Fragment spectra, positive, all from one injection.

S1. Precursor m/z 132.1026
86.095;0.291 <C5H12N+> / 108.985;0.155 / 115.966;0.105 / 132.101;1.000 <C6H14NO2+ (precursor)>
Best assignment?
Likely formula C6H13NO2 ([M+H]+, ion C6H14NO2+). Estimated probability 0.94. Retention 134 s.
Ranked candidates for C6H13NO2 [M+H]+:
  Isoleucine, CCC(C)C(N)C(=O)O, p=0.10
  Leucine, CC(C)CC(N)C(=O)O, p=0.06
  Norleucine, CCCCC(N)C(=O)O, p=0.03
  not listed, p=0.81

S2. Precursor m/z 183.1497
156.138;0.477 <C9H18NO+> / 157.141;0.085 / 183.149;1.000 <C10H19N2O+ (precursor)>
Best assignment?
Likely formula C10H18N2O ([M+H]+, ion C10H19N2O+). Estimated probability 0.99. Retention 195 s.

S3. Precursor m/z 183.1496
156.138;0.880 <C9H18NO+> / 157.141;0.070 / 161.096;0.046 / 183.150;1.000 <C10H19N2O+ (precursor)>
What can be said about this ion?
Likely formula C10H18N2O ([M+H]+, ion C10H19N2O+). Estimated probability 0.95. Retention 197 s.

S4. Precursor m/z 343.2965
240.234;1.000 <C15H30NO+> / 241.238;0.170 / 250.159;0.050 / 343.295;0.207 <C19H39N2O3+ (precursor)>
What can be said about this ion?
The ion is C19H39N2O3+. Class: Carboxylic acids and derivatives. Estimated probability 1.00. Retention 276 s.

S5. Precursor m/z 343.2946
240.233;1.000 <C15H30NO+> / 241.237;0.208 / 343.293;0.217 <C19H39N2O3+ (precursor)>
Which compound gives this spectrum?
The ion is C19H39N2O3+. Class: Carboxylic acids and derivatives. Estimated probability 1.00. Retention 277 s.

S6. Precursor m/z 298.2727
132.103;0.271 / 148.853;0.096 / 153.085;0.239 / 173.152;0.197 <C10H21O2+> / 198.076;0.298 / 239.235;1.000 <C16H31O+> / 252.284;0.050 / 257.249;0.486 <C16H33O2+> / 258.254;0.610 / 259.122;0.229 / 261.105;0.202 / 298.275;0.234 <C18H36NO2+ (precursor)>
Annotation?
The ion is C18H36NO2+. Estimated probability 0.96. Retention 459 s.

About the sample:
Sample origin: Homo sapiens
Instrument: maXis
This injection: a blank or control run
This injection: material: facial skin swab
Project: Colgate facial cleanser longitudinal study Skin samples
